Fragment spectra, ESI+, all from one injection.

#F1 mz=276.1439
(86.096 16) C5H12N+
(87.031 11)
(88.038 7) C3H6NO2+
(97.029 6) C5H5O2+
(98.096 12) C6H12N+
(112.038 11) C5H6NO2+
(127.037 8) C6H7O3+
(128.107 15) C7H14NO+
(132.102 15) C6H14NO2+
(140.106 5) C8H14NO+
(143.057 11)
(161.068 21)
(164.107 6) C10H14NO+
(168.101 8) C9H14NO2+
(170.117 10) C9H16NO2+
(194.116 5) C11H16NO2+ loss of CH6O4
(210.111 5) C11H16NO3+ loss of CH6O3
(212.128 38) C11H18NO3+ loss of CH2O2 + H2O
(230.138 100) C11H20NO4+ loss of CH2O2
(231.141 9)
(258.133 20) C12H20NO5+ loss of H2O
(276.143 9) C12H22NO6+ (precursor)
Assignment: Composition C12H22NO6+; not identified further. Likely class: Carboxylic acids and derivatives. (p = 1.00). It comes off at 0.4 min.
Possible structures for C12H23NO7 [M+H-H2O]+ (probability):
CC(C)CC(NCC(=O)C(O)C(O)C(O)CO)C(=O)O 0.18
CC(C)CC(NC(C=O)C(O)C(O)C(O)CO)C(=O)O 0.16
something else 0.66

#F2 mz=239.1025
(108.043 41) C6H6NO+
(109.073 19)
(121.075 20) C7H9N2+
(123.044 35) C7H7O2+
(135.089 16) C8H11N2+
(145.077 38) C9H9N2+ loss of C2H6O4
(146.083 100)
(147.090 50) C9H11N2+ loss of C2H4O4
(149.104 23)
(150.091 15) C9H12NO+ loss of C2H3NO3
(151.087 17) C8H11N2O+ loss of C3H4O3
(159.091 29) C10H11N2+ loss of CH4O4
(161.105 15) C10H13N2+ loss of CH2O4
(167.070 19) C9H11O3+ loss of C2H4N2O
(178.088 23)
(193.097 18) C10H13N2O2+ loss of CH2O2
(194.079 26) C10H12NO3+ loss of CH3NO
(196.097 23) C10H14NO3+ loss of HNCO
(201.101 16)
(219.109 16)
(222.114 21)
(237.123 64)
Assignment: Composition C11H15N2O4+; not identified further. (p = 1.00). It comes off at 0.4 min.

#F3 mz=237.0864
(117.057 5)
(118.065 20) C8H8N+
(120.080 9) C8H10N+
(130.064 11) C9H8N+
(131.070 3)
(133.051 5)
(136.074 3)
(137.060 3)
(145.074 11) C9H9N2+ loss of C2H4O4
(146.059 35) C9H8NO+ loss of C2H5NO3
(146.082 8)
(147.066 26)
(148.075 69) C9H10NO+ loss of C2H3NO3
(149.077 5)
(159.091 16) C10H11N2+ loss of CH2O4
(164.069 3)
(173.107 7)
(189.102 3)
(192.065 100) C10H10NO3+ loss of CH3NO
(193.068 9)
(201.102 5)
(219.111 5)
Assignment: C11H13N2O4+; most likely C11H12N2O4 as [M+H]+. No structure assigned. (p = 0.93). It comes off at 0.5 min.

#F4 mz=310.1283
(91.054 2)
(103.054 6) C8H7+
(107.048 3)
(120.080 100) C8H10N+
(121.083 9)
(123.043 2)
(130.063 2)
(131.049 5) C9H7O+
(132.080 12) C9H10N+
(136.075 5) C8H10NO+
(144.080 3)
(149.059 4)
(161.068 3)
(162.091 2)
(165.054 2)
(166.086 42) C9H12NO2+
(167.088 5)
(202.088 2)
(246.112 5) C14H16NO3+ loss of CH2O2 + H2O
(248.102 3)
(264.122 8) C14H18NO4+ loss of CH2O2
(292.118 5) C15H18NO5+ loss of H2O
Assignment: Composition C15H20NO6+; not identified further. (p = 0.99). It comes off at 0.5 min.

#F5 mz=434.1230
(76.022 15) C2H6NS+
(84.045 10) C4H6NO+
(116.016 18) C4H6NOS+
(127.038 85) C6H7O3+
(128.040 6)
(130.049 22) C5H8NO3+
(142.031 19) C6H8NOS+
(144.012 18)
(159.010 9) C6H7O3S+
(162.021 100) C5H8NO3S+
(163.024 9)
(170.027 10)
(179.048 91)
(180.049 8)
(184.042 13) C8H10NO2S+
(187.052 9)
(231.043 8)
(233.059 41)
(245.059 11)
(291.063 8) C10H15N2O6S+
(308.090 16) C10H18N3O6S+
(432.180 7)
Assignment: C16H24N3O9S+; most likely C16H23N3O9S as [M+H]+. No structure assigned. Likely class: Carboxylic acids and derivatives. (p = 0.96). It comes off at 0.6 min.

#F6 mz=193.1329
(97.076 7) C5H9N2+ loss of C6H8O
(105.033 97) C7H5O+ loss of C4H12N2
(106.036 3)
(109.075 6) C6H9N2+ loss of C5H8O
(118.067 4)
(123.092 5) C7H11N2+ loss of C4H6O
(132.067 5)
(134.084 5)
(135.044 6)
(136.074 3)
(139.084 4)
(146.058 5)
(147.090 67) C9H11N2+ loss of C2H6O
(148.075 12) C9H10NO+ loss of C2H7N
(149.106 4)
(158.084 3)
(160.098 9)
(161.106 3)
(173.107 19)
(175.123 32) C11H15N2+ loss of H2O
(176.108 7)
(193.133 100) C11H17N2O+ (precursor)
Assignment: C11H17N2O+; most likely C11H16N2O as [M+H]+. No structure assigned. Likely class: Benzene and substituted derivatives. (p = 0.96). It comes off at 0.8 min.
Possible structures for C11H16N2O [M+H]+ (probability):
Aminobutyl benzamide, NCCCCNC(=O)c1ccccc1 0.32
something else 0.68

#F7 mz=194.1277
(106.065 2)
(107.049 3)
(117.058 2)
(122.086 3)
(124.075 4) C7H10NO+ loss of C3H6N2
(147.080 2)
(149.106 100) C9H13N2+ loss of CH3NO
(150.113 15)
(151.078 2)
(151.117 3)
(159.092 3)
(160.101 2)
(175.122 6)
(177.102 9) C10H13N2O+ loss of NH3
(194.129 11) C10H16N3O+ (precursor)
Assignment: Tentative composition C10H16N3O+. (p = 0.65). It comes off at 1.1 min.

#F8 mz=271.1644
(137.105 2)
(149.107 2)
(150.113 3)
(163.122 100) C10H15N2+
(164.125 12)
(175.121 3)
(176.130 4)
(189.136 6) C12H17N2+ loss of CH6O4
(193.134 7) C11H17N2O+ loss of C2H6O3
(205.132 3)
(217.135 3)
(235.143 17) C13H19N2O2+ loss of 2 H2O
(253.153 38) C13H21N2O3+ loss of H2O
(254.155 2)
(271.163 3) C13H23N2O4+ (precursor)
Assignment: Formula C13H22N2O4 ([M+H]+), rings plus double bonds: 4. No structure assigned. It comes off at 1.1 min.

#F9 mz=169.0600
(78.034 10) C5H4N+ loss of C2H5NO3
(134.022 53) C7H4NO2+ loss of H2O + NH3
(135.027 2)
(152.033 100) C7H6NO3+ loss of NH3
(153.039 5)
Assignment: Composition C7H9N2O3+; not identified further. (p = 0.99). It comes off at 1.1 min.
Possible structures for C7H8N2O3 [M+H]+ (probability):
3-hydrazinyl-4-hydroxybenzoic acid, NNc1cc(C(=O)O)ccc1O 0.16
5-hydrazinyl-2-hydroxybenzoic acid, NNc1ccc(O)c(C(=O)O)c1 0.05
NNc1c(O)cccc1C(=O)O (in silico) 0.04
3-hydrazinyl-2-hydroxybenzoic acid, NNc1cccc(C(=O)O)c1O 0.04
something else 0.71

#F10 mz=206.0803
(91.054 10) C7H7+
(105.067 5)
(115.053 93) C9H7+ loss of C2H5NO3
(116.059 13)
(117.068 55) C9H9+ loss of C2H3NO3
(123.045 6)
(130.040 5)
(132.059 9)
(133.065 10) C9H9O+ loss of C2H3NO2
(143.048 79) C10H7O+ loss of CH5NO2
(144.053 15)
(145.064 51) C10H9O+ loss of CH3NO2
(146.067 7)
(147.089 8)
(160.052 7)
(161.059 71) C10H9O2+ loss of CH3NO
(162.063 9)
(163.074 16) C10H11O2+ loss of HNCO
(174.031 19)
(178.061 7)
(189.054 100) C11H9O3+ loss of NH3
(206.080 6) C11H12NO3+ (precursor)
Assignment: Composition C11H12NO3+; not identified further. (p = 1.00). It comes off at 1.3 min.

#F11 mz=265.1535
(151.085 6) C8H11N2O+
(159.090 2) C10H11N2+
(160.099 2)
(173.106 5) C11H13N2+ loss of C3H8O3
(177.102 3) C10H13N2O+ loss of C4H8O2
(185.106 4) C12H13N2+ loss of C2H8O3
(199.122 2) C13H15N2+ loss of CH6O3
(201.101 13) C12H13N2O+ loss of C2H8O2
(201.139 5) C13H17N2+ loss of CH2O2 + H2O
(202.103 3)
(203.117 2) C12H15N2O+ loss of C2H6O2
(219.112 24) C12H15N2O2+ loss of C2H6O
(219.148 3) C13H19N2O+ loss of CH2O2
(220.115 3)
(227.116 2)
(229.132 23) C14H17N2O+ loss of 2 H2O
(230.134 4)
(247.143 15) C14H19N2O2+ loss of H2O
(248.147 2)
(249.158 3)
(263.138 5)
(265.153 100) C14H21N2O3+ (precursor)
Assignment: C14H21N2O3+; most likely C14H20N2O3 as [M+H]+. No structure assigned. (p = 0.91). It comes off at 1.4 min.

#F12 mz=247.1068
(107.048 43) C7H7O+
(117.055 5) C5H9O3+
(118.065 12) C8H8N+
(122.058 9) C7H8NO+
(128.061 7)
(129.069 30) C10H9+
(130.063 18) C9H8N+
(131.072 7)
(132.079 10) C9H10N+
(144.080 27) C10H10N+
(146.059 7) C9H8NO+
(155.070 9) C8H11O3+ loss of C5H4N2
(156.080 100) C11H10N+ loss of C2H5NO3
(157.086 7)
(158.094 7) C11H12N+ loss of C2H3NO3
(160.076 6) C10H10NO+ loss of C3H5NO2
(170.060 14) C11H8NO+ loss of C2H7NO2
(174.091 9) C11H12NO+ loss of C2H3NO2
(184.072 9)
(188.069 5) C11H10NO2+ loss of C2H5NO
(228.098 9)
Assignment: C13H15N2O3+; most likely C13H14N2O3 as [M+H]+. No structure assigned. (p = 0.97). It comes off at 1.5 min.
Possible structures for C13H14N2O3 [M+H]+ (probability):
O=C(O)C1Cc2c([nH]c3ccccc23)C(CO)N1 0.38
3-(2-acetyl-1H-indol-3-yl)-2-aminopropanoic acid, CC(=O)c1[nH]c2ccccc2c1CC(N)C(=O)O 0.04
3-(3-acetylindol-3-yl)-2-aminopropanoic acid, CC(=O)C1(CC(N)C(=O)O)C=Nc2ccccc21 0.03
something else 0.55

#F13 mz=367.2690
(84.081 10) C5H10N+
(112.111 32) C7H14N+
(123.042 28)
(129.138 27) C7H17N2+
(136.074 4) C8H10NO+
(165.052 14) C9H9O3+
(222.110 100) C12H16NO3+
(223.114 18)
(255.115 4)
(266.161 5)
(293.185 47) C16H25N2O3+ loss of C3H10N2
(367.269 12) C19H35N4O3+ (precursor)
Assignment: Composition C19H35N4O3+; not identified further. Likely class: Phenols. (p = 0.97). It comes off at 1.6 min.

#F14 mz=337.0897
(117.034 5) C8H5O+
(135.042 14) C8H7O2+
(145.027 13) C9H5O2+
(163.038 100) C9H7O3+
(164.044 13)
(335.171 5)
(337.090 8) C16H17O8+ (precursor)
Assignment: C16H17O8+; most likely C16H16O8 as [M+H]+. No structure assigned. Likely class: Cinnamic acids and derivatives. (p = 0.81). It comes off at 2.1 min.
Possible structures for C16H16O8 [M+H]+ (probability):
Dactylifric acid, O=C(C=Cc1ccc(O)c(O)c1)OC1C=C(C(=O)O)CC(O)C1O 0.14
3-Caffeoylquinic acid lactone, O=C(C=Cc1ccc(O)c(O)c1)OC1CC2(O)CC(OC2=O)C1O 0.09
4-o-caffeoylshikimic acid, O=C(C=Cc1ccc(O)c(O)c1)OC1C(O)C=C(C(=O)O)CC1O 0.07
O=C(C=Cc1ccc(O)c(O)c1)OC12CC(O)C(O)C(C1)OC2=O 0.05
something else 0.65

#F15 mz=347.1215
(123.044 12) C7H7O2+
(160.039 11) C9H6NO2+
(166.050 8) C8H8NO3+
(178.120 40) C11H16NO+
(194.116 14) C11H16NO2+
(211.086 17) C13H11N2O+
(222.110 75) C12H16NO3+
(224.127 22)
(239.079 13) C14H11N2O2+
(249.122 18) C13H17N2O3+ loss of C4H2O3
(250.105 100) C13H16NO4+ loss of C4H3NO2
(251.107 10)
(264.123 15) C14H18NO4+ loss of C3HNO2
(267.132 9)
(274.103 26) C15H16NO4+ loss of C2H3NO2
(283.107 11) C16H15N2O3+ loss of CH2O2 + H2O
(288.061 10)
(292.117 31) C15H18NO5+ loss of C2HNO
(293.119 9)
(311.099 9) C17H15N2O4+ loss of 2 H2O
(329.110 44) C17H17N2O5+ loss of H2O
(330.116 8)
Assignment: C17H19N2O6+; most likely C17H18N2O6 as [M+H]+. No structure assigned. (p = 0.74). It comes off at 2.4 min.

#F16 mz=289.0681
(107.048 35) C7H7O+
(108.053 4)
(119.050 4) C8H7O+
(121.027 16) C7H5O2+
(135.041 3)
(139.036 5) C7H7O3+
(141.066 6)
(147.042 18) C9H7O2+
(149.021 65) C8H5O3+
(149.104 3)
(150.025 5)
(153.016 100) C7H5O4+
(154.018 9)
(167.032 6) C8H7O4+
(169.063 10) C12H9O+
(197.058 13) C13H9O2+ loss of C2H4O4
(206.024 3)
(215.068 89) C13H11O3+ loss of C2H2O3
(216.073 13)
(242.056 10)
(243.064 16) C14H11O4+ loss of CH2O2
(271.053 5)
Assignment: C15H13O6+; most likely C15H12O6 as [M+H]+. No structure assigned. (p = 1.00). It comes off at 2.8 min.
Possible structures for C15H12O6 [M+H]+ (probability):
Dihydrokaempferol, O=C1c2c(O)cc(O)cc2OC(c2ccc(O)cc2)C1O 0.23
2-hydroxy-2,3-dihydrogenistein, O=C1c2c(O)cc(O)cc2OC(O)C1c1ccc(O)cc1 0.04
something else 0.73

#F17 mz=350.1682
(146.069 14) C8H8N3+
(147.076 6) C5H11N2O3+
(148.084 11) C8H10N3+
(160.085 8) C9H10N3+
(172.081 5)
(175.073 6) C11H11O2+
(176.080 17) C9H10N3O+
(216.147 9) C13H18N3+
(244.141 26) C14H18N3O+
(258.157 8) C15H20N3O+ loss of C2H4O4
(260.137 53) C14H18N3O2+ loss of C3H6O3
(261.143 8)
(262.152 6) C14H20N3O2+ loss of C3H4O3
(286.155 12) C16H20N3O2+ loss of CH2O2 + H2O
(290.147 100) C15H20N3O3+ loss of C2H4O2
(291.152 15)
(302.147 6) C16H20N3O3+ loss of CH4O2
(304.166 7) C16H22N3O3+ loss of CH2O2
(314.147 15) C17H20N3O3+ loss of 2 H2O
(315.154 6)
(332.158 24) C17H22N3O4+ loss of H2O
(350.169 5) C17H24N3O5+ (precursor)
Assignment: C17H24N3O5+; most likely C17H23N3O5 as [M+H]+. No structure assigned. (p = 0.94). It comes off at 2.8 min.

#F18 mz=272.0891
(107.046 4)
(123.043 8) C7H7O2+
(131.047 16) C9H7O+
(147.041 4)
(153.067 4)
(157.061 4)
(170.057 14)
(170.091 4)
(171.078 4)
(180.077 9)
(181.063 45) C13H9O+ loss of C2H5NO3
(182.065 8)
(183.067 29)
(184.073 6) C12H10NO+ loss of C3H4O3
(196.073 23) C13H10NO+ loss of C2H4O3
(197.081 15)
(198.089 100) C13H12NO+ loss of C2H2O3
(199.092 17)
(200.099 4)
(226.085 32) C14H12NO2+ loss of CH2O2
(227.089 4)
(244.093 24) C14H14NO3+ loss of CO
Assignment: C15H14NO4+; most likely C15H13NO4 as [M+H]+. No structure assigned. (p = 0.92). It comes off at 2.8 min.

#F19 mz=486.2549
(123.043 4) C7H7O2+
(127.038 4)
(129.099 4)
(145.027 12) C9H5O2+
(147.041 20)
(167.031 9)
(177.053 38) C10H9O3+
(178.055 4)
(203.021 5)
(222.110 37) C12H16NO3+
(223.114 7)
(257.029 5)
(293.184 9) C16H25N2O3+
(295.047 11)
(302.039 5) C13H8N3O6+
(303.047 4)
(310.206 6)
(317.062 100)
(318.065 20)
(321.062 4)
(484.203 4)
(486.257 29) C26H36N3O6+ (precursor)
Assignment: C26H36N3O6+; most likely C26H35N3O6 as [M+H]+. No structure assigned. (p = 0.97). It comes off at 3.2 min.
Possible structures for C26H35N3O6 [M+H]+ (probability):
COc1cc(C=CC(=O)NCCCCNCCCNC(=O)CCc2ccc(O)c(O)c2)ccc1O (in silico) 0.17
something else 0.83

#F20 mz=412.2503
(81.069 9) C6H9+
(85.029 4) C4H5O2+
(95.084 18) C7H11+
(115.035 4)
(127.037 5) C6H7O3+
(137.130 62) C10H17+
(138.135 6)
(147.042 5) C9H7O2+
(155.140 100) C10H19O+
(156.144 6)
(161.131 21) C12H17+
(179.138 20)
(197.153 9) C12H21O2+
(215.161 12) C12H23O3+
Assignment: C18H38NO9+; most likely C18H34O9 as [M+NH4]+. No structure assigned. (p = 0.98). It comes off at 3.6 min.
Possible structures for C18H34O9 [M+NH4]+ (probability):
CC(CCCCCCCC(O)CC(=O)O)OC1OC(CO)C(O)C(O)C1O (in silico) 0.13
CC(O)CCCCCCCC(CC(=O)O)OC1OC(CO)C(O)C(O)C1O (in silico) 0.05
something else 0.82

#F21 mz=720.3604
(85.028 23) C4H5O2+
(91.039 4)
(97.028 11) C5H5O2+
(109.027 4)
(127.038 26) C6H7O3+
(129.056 3)
(129.091 4)
(145.048 90) C6H9O4+
(146.049 11)
(147.043 5) C9H7O2+
(163.059 50) C6H11O5+
(163.147 14) C12H19+
(164.059 3)
(181.157 37) C12H21O+
(182.083 3)
(182.164 5)
(199.168 100) C12H23O2+
(200.170 17)
(217.176 5)
(325.112 13) C12H21O10+
(393.276 4) C27H37O2+
(579.226 4)
Assignment: C30H58NO18+; most likely C30H54O18 as [M+NH4]+. No structure assigned. (p = 0.98). It comes off at 3.8 min.

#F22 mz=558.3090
(85.028 27) C4H5O2+
(97.028 10) C5H5O2+
(109.028 13) C6H5O2+
(115.037 6) C5H7O3+
(115.076 7)
(121.101 8) C9H13+
(125.093 8)
(127.039 29) C6H7O3+
(129.093 9)
(145.049 39) C6H9O4+
(146.046 5)
(163.059 13) C6H11O5+
(163.147 59) C12H19+
(164.154 7)
(175.036 5)
(181.156 87) C12H21O+
(182.160 18)
(199.168 100) C12H23O2+
(200.043 5)
(200.173 17)
(207.064 11) C11H11O4+
(398.341 7)
Assignment: C24H48NO13+; most likely C24H44O13 as [M+NH4]+. No structure assigned. (p = 0.96). It comes off at 3.8 min.

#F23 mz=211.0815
(115.051 5) C4H7N2O2+ loss of C4H4N2O
(140.047 5)
(141.048 3)
(142.060 4)
(166.062 5) C7H8N3O2+ loss of CH3NO
(167.057 16)
(168.065 3)
(169.072 100)
(170.078 5)
(185.067 6) C6H9N4O3+ loss of C2H2
(192.060 5)
(193.072 86) C8H9N4O2+ loss of H2O
(194.074 9)
(195.082 3)
(211.083 70) C8H11N4O3+ (precursor)
Assignment: Level 4: C8H10N4O3 | [M+H]+. It comes off at 4.8 min.

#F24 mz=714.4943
(162.072 10)
(239.238 7)
(304.256 5)
(335.262 5)
(573.434 10)
(573.482 100) C37H65O4+
(574.486 49)
(575.487 12)
(664.620 5)
Assignment: Composition C39H73NO8P+; not identified further. Likely class: Glycerophospholipids. (p = 1.00). It comes off at 7.4 min.

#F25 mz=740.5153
(95.084 5) C7H11+
(123.117 5) C9H15+
(184.066 5)
(263.229 7)
(306.273 8)
(337.273 6) C21H37O3+
(599.499 100) C39H67O4+
(600.497 44) C38H66NO4+
(601.504 13)
Assignment: Fragments are those of a phosphatidylethanolamine. Mass fits PE 36:4, C41H74NO8P, as [M+H]+. It comes off at 7.7 min.

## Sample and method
Species: Solanum tuberosum
Acquired on: maXis
Preparation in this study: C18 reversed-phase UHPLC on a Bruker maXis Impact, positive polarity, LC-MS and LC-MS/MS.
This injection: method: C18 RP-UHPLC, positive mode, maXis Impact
Title: Food potato 2018
